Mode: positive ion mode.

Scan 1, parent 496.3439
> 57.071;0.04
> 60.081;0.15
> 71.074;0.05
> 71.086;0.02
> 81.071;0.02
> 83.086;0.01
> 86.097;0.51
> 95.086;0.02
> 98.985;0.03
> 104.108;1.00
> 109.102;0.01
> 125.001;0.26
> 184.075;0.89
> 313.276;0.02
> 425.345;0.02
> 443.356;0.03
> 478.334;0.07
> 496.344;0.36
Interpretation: lysophosphatidylcholine; LPC 16:0; C24H50NO7P; [M+H]+. Eluted at 459 s.
Peaks: 496.344 precursor; 478.334 C24H49NO6P+ (H2O lost); 125.001 C2H6O4P+; 104.108 C5H14NO+; 86.097 C5H12N+; 60.081 C3H10N+; 57.071 C4H9+

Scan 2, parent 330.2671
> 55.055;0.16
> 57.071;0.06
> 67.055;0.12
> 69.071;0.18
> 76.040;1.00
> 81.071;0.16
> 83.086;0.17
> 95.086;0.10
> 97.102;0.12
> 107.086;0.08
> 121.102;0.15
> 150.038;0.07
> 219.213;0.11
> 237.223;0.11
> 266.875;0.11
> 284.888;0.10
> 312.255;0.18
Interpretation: 3-hydroxyhexadecanoyl glycine, C18H35NO4, [M+H]+, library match (level 2). SMILES CCCCCCCCCCCCCC(O)CC(=O)NCC(=O)O Chain isomers are possible. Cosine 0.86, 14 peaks. Eluted at 470 s.
Peaks: 312.255 C18H34NO3+ (H2O lost); 237.223 C16H29O+ (C2H7NO3 lost); 219.213 C16H27+; 121.102 C9H13+; 107.086 C8H11+; 97.102 C7H13+; 95.086 C7H11+; 83.086 C6H11+; 81.071 C6H9+; 76.040 C2H6NO2+; 69.071 C5H9+; 67.055 C5H7+; 57.071 C4H9+; 55.055 C4H7+

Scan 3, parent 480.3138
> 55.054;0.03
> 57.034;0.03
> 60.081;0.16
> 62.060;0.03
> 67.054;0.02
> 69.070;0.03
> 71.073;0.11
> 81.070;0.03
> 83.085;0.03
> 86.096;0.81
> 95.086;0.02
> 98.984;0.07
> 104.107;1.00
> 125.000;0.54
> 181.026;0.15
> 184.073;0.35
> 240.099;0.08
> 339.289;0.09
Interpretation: Composition C23H47NO7P+; not identified further. Eluted at 471 s.
Peaks: 339.289 C21H39O3+; 240.099 C8H19NO5P+; 184.073 C5H15NO4P+; 181.026 C5H10O5P+; 125.000 C2H6O4P+; 104.107 C5H14NO+; 98.984 H4O4P+; 86.096 C5H12N+; 60.081 C3H10N+

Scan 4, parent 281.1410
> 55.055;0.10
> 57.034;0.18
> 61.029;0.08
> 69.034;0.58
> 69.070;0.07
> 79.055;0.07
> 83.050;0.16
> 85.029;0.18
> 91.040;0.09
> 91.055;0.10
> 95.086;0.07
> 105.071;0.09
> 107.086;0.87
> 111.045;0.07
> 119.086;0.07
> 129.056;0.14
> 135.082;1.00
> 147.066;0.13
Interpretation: Composition C15H21O5+; not identified further. Eluted at 404 s.
Peaks: 147.066 C6H11O4+; 135.082 C9H11O+; 129.056 C6H9O3+; 119.086 C9H11+; 111.045 C6H7O2+; 107.086 C8H11+; 105.071 C8H9+; 95.086 C7H11+; 91.055 C7H7+; 91.040 C3H7O3+; 85.029 C4H5O2+; 83.050 C5H7O+; 79.055 C6H7+; 69.070 C5H9+; 69.034 C4H5O+; 61.029 C2H5O2+; 57.034 C3H5O+; 55.055 C4H7+
Structure candidates for C15H22O6 [M+H-H2O]+, most likely first: Cc1ccc(C2OC(CO)C(O)C(C(O)CO)O2)cc1C, p=18%; Cc1ccc(C2OCC(O)C(C(O)C(O)CO)O2)cc1C, p=8%; something else, p=74%

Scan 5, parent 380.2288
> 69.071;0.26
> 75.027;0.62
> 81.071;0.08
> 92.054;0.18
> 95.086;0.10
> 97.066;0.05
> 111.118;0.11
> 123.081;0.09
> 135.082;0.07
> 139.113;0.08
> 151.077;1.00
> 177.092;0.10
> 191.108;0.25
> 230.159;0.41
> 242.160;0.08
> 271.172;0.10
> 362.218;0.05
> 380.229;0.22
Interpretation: Likely formula C21H33NO3S ([M+H]+, ion C21H34NO3S+). Likely class: Benzopyrans. Eluted at 394 s.
Peaks: 380.229 precursor; 362.218 C21H32NO2S+ (H2O lost); 242.160 C13H24NOS+; 230.159 C12H24NOS+; 191.108 C12H15O2+; 177.092 C11H13O2+; 151.077 C9H11O2+; 139.113 C9H15O+; 135.082 C9H11O+; 123.081 C8H11O+; 111.118 C8H15+; 97.066 C6H9O+; 95.086 C7H11+; 92.054 C3H10NS+; 81.071 C6H9+; 75.027 C3H7S+; 69.071 C5H9+
Structure candidates for C21H33NO3S [M+H]+, most likely first: CSCCNC(=O)C(C)CCCC1(C)CCc2cc(O)c(C)c(C)c2O1 (in silico), p=21%; something else, p=79%

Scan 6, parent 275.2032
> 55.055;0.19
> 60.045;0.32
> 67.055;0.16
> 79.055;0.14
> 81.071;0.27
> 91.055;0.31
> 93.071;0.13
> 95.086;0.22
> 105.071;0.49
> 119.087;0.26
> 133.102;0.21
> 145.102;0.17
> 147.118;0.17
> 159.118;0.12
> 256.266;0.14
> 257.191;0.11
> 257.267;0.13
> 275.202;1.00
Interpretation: Composition C18H27O2+; not identified further. This ion alone may not settle the call. Eluted at 384 s.
Peaks: 275.202 precursor; 257.191 C18H25O+ (H2O lost); 159.118 C12H15+; 147.118 C11H15+; 145.102 C11H13+; 133.102 C10H13+; 119.087 C9H11+; 105.071 C8H9+; 95.086 C7H11+; 93.071 C7H9+; 91.055 C7H7+; 81.071 C6H9+; 79.055 C6H7+; 67.055 C5H7+; 55.055 C4H7+

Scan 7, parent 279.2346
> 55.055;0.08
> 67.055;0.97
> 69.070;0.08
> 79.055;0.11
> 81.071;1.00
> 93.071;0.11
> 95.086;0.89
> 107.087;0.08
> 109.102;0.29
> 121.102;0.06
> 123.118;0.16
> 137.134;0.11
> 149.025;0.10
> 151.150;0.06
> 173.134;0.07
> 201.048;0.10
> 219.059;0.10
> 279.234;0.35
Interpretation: Composition C18H31O2+; not identified further. Likely class: Fatty Acyls. Eluted at 447 s.
Peaks: 279.234 precursor; 151.150 C11H19+; 137.134 C10H17+; 123.118 C9H15+; 121.102 C9H13+; 109.102 C8H13+; 107.087 C8H11+; 95.086 C7H11+; 93.071 C7H9+; 81.071 C6H9+; 79.055 C6H7+; 69.070 C5H9+; 67.055 C5H7+; 55.055 C4H7+

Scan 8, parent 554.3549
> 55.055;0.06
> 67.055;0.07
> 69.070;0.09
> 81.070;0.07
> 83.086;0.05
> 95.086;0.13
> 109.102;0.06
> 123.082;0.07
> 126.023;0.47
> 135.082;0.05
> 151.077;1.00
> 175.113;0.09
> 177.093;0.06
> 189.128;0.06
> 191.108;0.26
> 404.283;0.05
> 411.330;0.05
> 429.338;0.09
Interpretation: Likely formula C30H51NO6S ([M+H]+, ion C30H52NO6S+). Eluted at 435 s.
Peaks: 191.108 C12H15O2+; 189.128 C13H17O+; 177.093 C11H13O2+; 175.113 C12H15O+; 151.077 C9H11O2+; 135.082 C9H11O+; 126.023 C2H8NO3S+; 123.082 C8H11O+; 109.102 C8H13+; 95.086 C7H11+; 83.086 C6H11+; 81.070 C6H9+; 69.070 C5H9+; 67.055 C5H7+; 55.055 C4H7+
Structure candidates for C30H51NO6S [M+H]+, most likely first: Cc1c(O)cc2c(c1C)OC(C)(CCCC(C)CCCC(C)CCCC(C)C(=O)NCCS(=O)(=O)O)CC2 (in silico), p=20%; something else, p=80%

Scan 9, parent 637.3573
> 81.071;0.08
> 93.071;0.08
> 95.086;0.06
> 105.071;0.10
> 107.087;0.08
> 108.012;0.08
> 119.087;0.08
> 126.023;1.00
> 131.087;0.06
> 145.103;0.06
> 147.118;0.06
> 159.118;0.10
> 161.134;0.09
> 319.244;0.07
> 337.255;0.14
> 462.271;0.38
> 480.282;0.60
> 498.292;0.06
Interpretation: Likely formula C33H49NO8S ([M+NH4]+, ion C33H53N2O8S+). Eluted at 413 s.
Peaks: 480.282 C26H42NO5S+; 462.271 C26H40NO4S+; 161.134 C12H17+; 159.118 C12H15+; 147.118 C11H15+; 145.103 C11H13+; 131.087 C10H11+; 126.023 C2H8NO3S+; 119.087 C9H11+; 108.012 C2H6NO2S+; 107.087 C8H11+; 105.071 C8H9+; 95.086 C7H11+; 93.071 C7H9+; 81.071 C6H9+

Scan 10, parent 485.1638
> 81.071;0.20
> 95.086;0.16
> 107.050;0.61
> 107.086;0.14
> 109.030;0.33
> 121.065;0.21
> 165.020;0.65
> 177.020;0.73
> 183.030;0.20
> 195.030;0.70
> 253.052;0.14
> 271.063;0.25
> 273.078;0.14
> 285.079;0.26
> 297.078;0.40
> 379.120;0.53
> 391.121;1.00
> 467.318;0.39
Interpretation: Likely formula C29H24O7 ([M+H]+, ion C29H25O7+). Eluted at 405 s.
Peaks: 391.121 C23H19O6+ (C6H6O lost); 379.120 C22H19O6+; 297.078 C17H13O5+; 285.079 C16H13O5+; 273.078 C15H13O5+; 271.063 C15H11O5+; 253.052 C15H9O4+; 195.030 C9H7O5+; 183.030 C8H7O5+; 177.020 C9H5O4+; 165.020 C8H5O4+; 121.065 C8H9O+; 109.030 C6H5O2+; 107.086 C8H11+; 107.050 C7H7O+; 95.086 C7H11+; 81.071 C6H9+

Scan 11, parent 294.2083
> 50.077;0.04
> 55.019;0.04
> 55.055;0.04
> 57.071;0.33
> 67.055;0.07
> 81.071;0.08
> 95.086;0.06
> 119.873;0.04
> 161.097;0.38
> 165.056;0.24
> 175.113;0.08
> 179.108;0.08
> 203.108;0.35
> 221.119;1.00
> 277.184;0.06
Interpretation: Composition C17H28NO3+; not identified further. Likely class: Benzene and substituted derivatives. Eluted at 449 s.
Peaks: 277.184 C17H25O3+ (NH3 lost); 221.119 C13H17O3+ (C4H11N lost); 179.108 C11H15O2+; 175.113 C12H15O+; 165.056 C9H9O3+; 161.097 C11H13O+; 95.086 C7H11+; 81.071 C6H9+; 67.055 C5H7+; 57.071 C4H9+; 55.019 C3H3O+

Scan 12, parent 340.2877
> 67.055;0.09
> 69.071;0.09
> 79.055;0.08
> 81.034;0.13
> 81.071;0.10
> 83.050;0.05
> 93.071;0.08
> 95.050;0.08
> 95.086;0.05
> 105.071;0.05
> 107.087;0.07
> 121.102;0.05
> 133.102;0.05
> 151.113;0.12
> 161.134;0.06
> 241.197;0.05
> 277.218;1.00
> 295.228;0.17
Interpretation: Likely formula C20H34O3 ([M+NH4]+, ion C20H38NO3+). Eluted at 462 s.
Peaks: 295.228 C18H31O3+ (C2H7N lost); 277.218 C18H29O2+ (C2H9NO lost); 241.197 C18H25+ (C2H13NO3 lost); 161.134 C12H17+; 151.113 C10H15O+; 133.102 C10H13+; 121.102 C9H13+; 107.087 C8H11+; 105.071 C8H9+; 95.086 C7H11+; 95.050 C6H7O+; 93.071 C7H9+; 83.050 C5H7O+; 81.071 C6H9+; 81.034 C5H5O+; 79.055 C6H7+; 69.071 C5H9+; 67.055 C5H7+

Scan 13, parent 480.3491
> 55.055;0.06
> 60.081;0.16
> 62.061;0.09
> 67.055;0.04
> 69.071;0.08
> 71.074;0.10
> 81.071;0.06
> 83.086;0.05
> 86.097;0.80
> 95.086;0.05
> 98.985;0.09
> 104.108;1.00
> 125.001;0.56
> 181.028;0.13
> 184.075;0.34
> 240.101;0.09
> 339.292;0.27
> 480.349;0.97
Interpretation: Composition C24H51NO6P+; not identified further. Eluted at 469 s.
Peaks: 480.349 precursor; 339.292 C21H39O3+; 125.001 C2H6O4P+; 104.108 C5H14NO+; 98.985 H4O4P+; 95.086 C7H11+; 86.097 C5H12N+; 83.086 C6H11+; 81.071 C6H9+; 69.071 C5H9+; 62.061 C2H8NO+; 60.081 C3H10N+; 55.055 C4H7+

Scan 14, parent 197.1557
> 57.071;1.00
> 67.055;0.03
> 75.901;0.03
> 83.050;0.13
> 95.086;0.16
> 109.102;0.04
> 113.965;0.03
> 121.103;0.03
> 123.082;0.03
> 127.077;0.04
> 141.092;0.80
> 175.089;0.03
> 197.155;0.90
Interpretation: Likely formula C12H20O2 ([M+H]+, ion C12H21O2+). Eluted at 427 s.
Peaks: 197.155 precursor; 141.092 C8H13O2+ (C4H8 lost); 109.102 C8H13+ (C4H8O2 lost); 95.086 C7H11+; 83.050 C5H7O+; 57.071 C4H9+
Structure candidates for C12H20O2 [M+H]+, most likely first: 2-tert-butyl-5,5-dimethylcyclohexane-1,3-dione, CC1(C)CC(=O)C(C(C)(C)C)C(=O)C1, p=44%; 5,5-dimethyl-3-(2-methylpropoxy)cyclohex-2-en-1-one, CC(C)COC1=CC(=O)CC(C)(C)C1, p=6%; something else, p=50%

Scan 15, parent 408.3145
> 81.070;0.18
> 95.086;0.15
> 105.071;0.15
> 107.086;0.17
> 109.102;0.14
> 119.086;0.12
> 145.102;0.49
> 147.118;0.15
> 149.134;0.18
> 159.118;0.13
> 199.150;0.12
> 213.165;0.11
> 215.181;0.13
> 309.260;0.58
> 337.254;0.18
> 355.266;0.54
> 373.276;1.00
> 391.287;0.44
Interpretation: [M+NH4]+, C24H38O4, CC(CCC(=O)O)C1CCC2C3CCC4CC(O)CCC4(C)C3CC(=O)C12C, 12-Ketolithocholic acid [level 2]. Eluted at 396 s.
Peaks: 391.287 C24H39O4+ (NH3 lost); 373.276 C24H37O3+ (H2O + NH3 lost); 355.266 C24H35O2+ (2 H2O + NH3 lost); 337.254 C24H33O+ (H9NO3 lost); 309.260 C23H33+ (CH9NO4 lost); 215.181 C16H23+; 213.165 C16H21+; 199.150 C15H19+; 159.118 C12H15+; 149.134 C11H17+; 147.118 C11H15+; 145.102 C11H13+; 119.086 C9H11+; 109.102 C8H13+; 107.086 C8H11+; 105.071 C8H9+; 95.086 C7H11+; 81.070 C6H9+

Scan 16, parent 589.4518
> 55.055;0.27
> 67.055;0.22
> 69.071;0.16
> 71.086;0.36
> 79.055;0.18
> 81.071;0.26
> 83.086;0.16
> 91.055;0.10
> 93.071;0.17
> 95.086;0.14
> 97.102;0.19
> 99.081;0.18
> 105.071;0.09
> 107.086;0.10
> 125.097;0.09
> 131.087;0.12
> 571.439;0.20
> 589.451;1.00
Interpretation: Composition C36H61O6+; not identified further. Eluted at 448 s.
Peaks: 589.451 precursor; 571.439 C36H59O5+ (H2O lost); 131.087 C10H11+; 125.097 C8H13O+; 107.086 C8H11+; 105.071 C8H9+; 99.081 C6H11O+; 97.102 C7H13+; 95.086 C7H11+; 93.071 C7H9+; 91.055 C7H7+; 83.086 C6H11+; 81.071 C6H9+; 79.055 C6H7+; 71.086 C5H11+; 69.071 C5H9+; 67.055 C5H7+; 55.055 C4H7+

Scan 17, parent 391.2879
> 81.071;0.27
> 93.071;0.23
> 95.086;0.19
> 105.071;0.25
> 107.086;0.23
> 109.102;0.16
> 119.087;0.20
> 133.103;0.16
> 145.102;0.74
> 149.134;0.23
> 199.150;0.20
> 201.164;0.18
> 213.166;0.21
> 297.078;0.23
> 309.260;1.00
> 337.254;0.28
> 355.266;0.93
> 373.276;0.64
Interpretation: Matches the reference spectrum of 12-Ketolithocholic acid. Formula C24H38O4, ion [M+H]+, structure CC(CCC(=O)O)C1CCC2C3CCC4CC(O)CCC4(C)C3CC(=O)C12C. May be an in-source fragment of scan 15. Eluted at 395 s.
Peaks: 373.276 C24H37O3+ (H2O lost); 355.266 C24H35O2+ (2 H2O lost); 337.254 C24H33O+ (3 H2O lost); 309.260 C23H33+ (CH6O4 lost); 213.166 C16H21+; 201.164 C15H21+; 199.150 C15H19+; 149.134 C11H17+; 145.102 C11H13+; 133.103 C10H13+; 119.087 C9H11+; 109.102 C8H13+; 107.086 C8H11+; 105.071 C8H9+; 95.086 C7H11+; 93.071 C7H9+; 81.071 C6H9+

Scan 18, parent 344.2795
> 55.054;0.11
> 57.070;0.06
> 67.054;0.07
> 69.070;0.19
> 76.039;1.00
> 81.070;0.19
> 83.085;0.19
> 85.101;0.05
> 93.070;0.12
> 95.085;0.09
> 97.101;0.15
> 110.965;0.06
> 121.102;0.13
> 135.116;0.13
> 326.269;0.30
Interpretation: Composition C19H38NO4+; not identified further. Eluted at 483 s.
Peaks: 326.269 C19H36NO3+ (H2O lost); 135.116 C10H15+; 121.102 C9H13+; 97.101 C7H13+; 95.085 C7H11+; 93.070 C7H9+; 85.101 C6H13+; 83.085 C6H11+; 81.070 C6H9+; 76.039 C2H6NO2+; 69.070 C5H9+; 67.054 C5H7+; 57.070 C4H9+; 55.054 C4H7+

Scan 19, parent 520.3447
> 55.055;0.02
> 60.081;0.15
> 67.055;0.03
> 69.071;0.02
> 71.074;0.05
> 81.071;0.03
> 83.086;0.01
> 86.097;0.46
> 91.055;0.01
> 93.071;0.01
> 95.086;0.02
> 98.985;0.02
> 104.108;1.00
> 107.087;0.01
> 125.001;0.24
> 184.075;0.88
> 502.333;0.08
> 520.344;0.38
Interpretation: Lipid: LPC 18:2 (C26H50NO7P, [M+H]+). The chain is known only by its carbons and double bonds. Eluted at 447 s.
Peaks: 520.344 precursor; 502.333 C26H49NO6P+ (H2O lost); 125.001 C2H6O4P+; 104.108 C5H14NO+; 86.097 C5H12N+; 60.081 C3H10N+

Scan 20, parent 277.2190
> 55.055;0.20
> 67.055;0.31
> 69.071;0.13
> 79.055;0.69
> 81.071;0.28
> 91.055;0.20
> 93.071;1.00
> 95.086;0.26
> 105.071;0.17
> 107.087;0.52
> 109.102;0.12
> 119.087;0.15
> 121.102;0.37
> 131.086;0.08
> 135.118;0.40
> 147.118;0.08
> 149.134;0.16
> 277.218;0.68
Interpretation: Composition C18H29O2+; not identified further. Eluted at 428 s.
Peaks: 277.218 precursor; 149.134 C11H17+; 147.118 C11H15+; 135.118 C10H15+; 131.086 C10H11+; 121.102 C9H13+; 119.087 C9H11+; 109.102 C8H13+; 107.087 C8H11+; 105.071 C8H9+; 95.086 C7H11+; 93.071 C7H9+; 91.055 C7H7+; 81.071 C6H9+; 79.055 C6H7+; 69.071 C5H9+; 67.055 C5H7+; 55.055 C4H7+

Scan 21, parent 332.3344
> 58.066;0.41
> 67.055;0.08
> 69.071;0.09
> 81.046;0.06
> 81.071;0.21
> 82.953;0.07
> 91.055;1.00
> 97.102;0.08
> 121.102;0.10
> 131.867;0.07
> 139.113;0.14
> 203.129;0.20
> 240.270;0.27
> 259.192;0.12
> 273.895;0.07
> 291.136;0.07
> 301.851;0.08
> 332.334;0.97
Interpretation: [M]+ of C23H42N: Benzyl-dimethyl-tetradecylammonium, CCCCCCCCCCCCCC[N+](C)(C)Cc1ccccc1, or an isomer much like it. Eluted at 431 s.
Peaks: 332.334 precursor; 240.270 C16H34N+ (C7H8 lost); 121.102 C9H13+; 97.102 C7H13+; 91.055 C7H7+; 81.071 C6H9+; 69.071 C5H9+; 67.055 C5H7+; 58.066 C3H8N+
Structure candidates for C23H42N [M]+, most likely first: Benzyl-dimethyl-tetradecylammonium, CCCCCCCCCCCCCC[N+](C)(C)Cc1ccccc1, p=96%; something else, p=4%

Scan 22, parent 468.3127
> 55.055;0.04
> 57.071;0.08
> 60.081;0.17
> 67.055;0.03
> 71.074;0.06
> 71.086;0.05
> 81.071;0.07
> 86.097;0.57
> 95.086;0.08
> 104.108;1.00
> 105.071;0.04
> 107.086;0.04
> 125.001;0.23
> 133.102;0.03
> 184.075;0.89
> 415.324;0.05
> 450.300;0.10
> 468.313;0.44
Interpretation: Level 3: LPC 14:0 | C22H46NO7P | [M+H]+. Eluted at 422 s.
Peaks: 468.313 precursor; 450.300 C22H45NO6P+ (H2O lost); 125.001 C2H6O4P+; 105.071 C8H9+; 104.108 C5H14NO+; 95.086 C7H11+; 86.097 C5H12N+; 81.071 C6H9+; 71.086 C5H11+; 60.081 C3H10N+; 57.071 C4H9+

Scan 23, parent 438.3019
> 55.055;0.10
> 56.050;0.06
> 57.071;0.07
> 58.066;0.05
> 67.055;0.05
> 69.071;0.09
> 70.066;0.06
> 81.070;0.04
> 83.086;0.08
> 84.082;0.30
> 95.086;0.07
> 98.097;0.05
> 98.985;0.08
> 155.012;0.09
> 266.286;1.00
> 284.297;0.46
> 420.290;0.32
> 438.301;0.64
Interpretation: Level 3: C21H44NO6P | [M+H]+ | LPE O-16:1 or isomer. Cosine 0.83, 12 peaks. Eluted at 469 s.
Peaks: 438.301 precursor; 420.290 C21H43NO5P+ (H2O lost); 284.297 C18H38NO+; 266.286 C18H36N+; 155.012 C3H8O5P+; 98.985 H4O4P+; 98.097 C6H12N+; 95.086 C7H11+; 84.082 C5H10N+; 83.086 C6H11+; 81.070 C6H9+

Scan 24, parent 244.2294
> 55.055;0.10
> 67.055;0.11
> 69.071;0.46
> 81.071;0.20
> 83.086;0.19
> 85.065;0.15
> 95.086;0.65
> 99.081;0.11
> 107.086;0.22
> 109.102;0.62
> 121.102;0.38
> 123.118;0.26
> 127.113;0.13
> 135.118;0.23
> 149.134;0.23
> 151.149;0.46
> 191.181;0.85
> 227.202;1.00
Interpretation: Composition C14H30NO2+; not identified further. This ion alone may not settle the call. Eluted at 413 s.
Peaks: 227.202 C14H27O2+ (NH3 lost); 191.181 C14H23+ (2 H2O + NH3 lost); 151.149 C11H19+ (C3H11NO2 lost); 149.134 C11H17+ (C3H13NO2 lost); 127.113 C8H15O+; 123.118 C9H15+; 121.102 C9H13+; 109.102 C8H13+; 107.086 C8H11+; 99.081 C6H11O+; 95.086 C7H11+; 85.065 C5H9O+; 83.086 C6H11+; 81.071 C6H9+; 69.071 C5H9+; 67.055 C5H7+; 55.055 C4H7+

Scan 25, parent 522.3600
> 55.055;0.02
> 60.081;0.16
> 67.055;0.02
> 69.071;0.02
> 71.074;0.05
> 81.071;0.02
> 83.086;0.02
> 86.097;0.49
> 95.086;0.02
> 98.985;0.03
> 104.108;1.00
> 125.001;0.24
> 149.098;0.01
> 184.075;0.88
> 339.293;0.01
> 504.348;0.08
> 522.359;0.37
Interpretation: lysophosphatidylcholine; LPC 18:1; C26H52NO7P; [M+H]+. The chain is known only by its carbons and double bonds. Eluted at 469 s.
Peaks: 522.359 precursor; 504.348 C26H51NO6P+ (H2O lost); 125.001 C2H6O4P+; 104.108 C5H14NO+; 86.097 C5H12N+; 60.081 C3H10N+

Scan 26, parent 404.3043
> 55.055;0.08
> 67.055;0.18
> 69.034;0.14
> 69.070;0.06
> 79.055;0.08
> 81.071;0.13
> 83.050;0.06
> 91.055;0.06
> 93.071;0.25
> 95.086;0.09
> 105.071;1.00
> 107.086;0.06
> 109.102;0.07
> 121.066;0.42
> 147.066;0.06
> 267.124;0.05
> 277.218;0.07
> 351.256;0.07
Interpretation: Likely formula C21H38O6 ([M+NH4]+, ion C21H42NO6+). Eluted at 383 s.
Peaks: 351.256 C21H35O4+ (2 H2O + NH3 lost); 277.218 C18H29O2+; 147.066 C6H11O4+; 121.066 C8H9O+; 109.102 C8H13+; 107.086 C8H11+; 105.071 C8H9+; 95.086 C7H11+; 93.071 C7H9+; 91.055 C7H7+; 83.050 C5H7O+; 81.071 C6H9+; 79.055 C6H7+; 69.070 C5H9+; 69.034 C4H5O+; 67.055 C5H7+; 55.055 C4H7+

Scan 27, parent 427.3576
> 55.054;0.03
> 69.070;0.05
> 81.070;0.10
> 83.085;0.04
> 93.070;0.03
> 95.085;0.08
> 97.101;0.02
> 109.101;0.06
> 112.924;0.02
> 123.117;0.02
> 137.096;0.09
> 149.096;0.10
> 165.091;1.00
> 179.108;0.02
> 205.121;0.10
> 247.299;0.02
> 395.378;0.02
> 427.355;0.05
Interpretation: Composition C29H47O2+; not identified further. Possibly formed in the source. Eluted at 485 s.
Peaks: 205.121 C13H17O2+; 165.091 C10H13O2+; 149.096 C10H13O+; 137.096 C9H13O+; 109.101 C8H13+; 95.085 C7H11+; 81.070 C6H9+; 69.070 C5H9+

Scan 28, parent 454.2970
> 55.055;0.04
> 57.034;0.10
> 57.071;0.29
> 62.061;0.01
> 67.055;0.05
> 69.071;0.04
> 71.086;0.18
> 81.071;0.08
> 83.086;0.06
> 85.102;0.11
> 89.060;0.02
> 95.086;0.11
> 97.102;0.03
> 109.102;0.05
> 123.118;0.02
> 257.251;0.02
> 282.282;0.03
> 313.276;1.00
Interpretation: Lipid: LPE 16:0 (C21H44NO7P, [M+H]+). Eluted at 453 s.
Peaks: 313.276 C19H37O3+; 109.102 C8H13+; 95.086 C7H11+; 85.102 C6H13+; 83.086 C6H11+; 81.071 C6H9+; 71.086 C5H11+; 69.071 C5H9+; 67.055 C5H7+; 57.071 C4H9+; 57.034 C3H5O+

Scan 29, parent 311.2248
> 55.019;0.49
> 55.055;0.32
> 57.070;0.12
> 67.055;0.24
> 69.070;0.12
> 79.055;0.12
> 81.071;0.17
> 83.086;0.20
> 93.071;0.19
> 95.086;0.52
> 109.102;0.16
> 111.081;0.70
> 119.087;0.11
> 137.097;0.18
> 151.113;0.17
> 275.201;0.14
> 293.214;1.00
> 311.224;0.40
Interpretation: Ion formula probably C18H31O4+. Eluted at 418 s.
Peaks: 311.224 precursor; 293.214 C18H29O3+ (H2O lost); 275.201 C18H27O2+ (2 H2O lost); 151.113 C10H15O+; 137.097 C9H13O+; 119.087 C9H11+; 111.081 C7H11O+; 109.102 C8H13+; 95.086 C7H11+; 93.071 C7H9+; 83.086 C6H11+; 81.071 C6H9+; 79.055 C6H7+; 69.070 C5H9+; 67.055 C5H7+; 57.070 C4H9+; 55.055 C4H7+; 55.019 C3H3O+

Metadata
Sample origin: Mus musculus
Instrument: Q Exactive
Study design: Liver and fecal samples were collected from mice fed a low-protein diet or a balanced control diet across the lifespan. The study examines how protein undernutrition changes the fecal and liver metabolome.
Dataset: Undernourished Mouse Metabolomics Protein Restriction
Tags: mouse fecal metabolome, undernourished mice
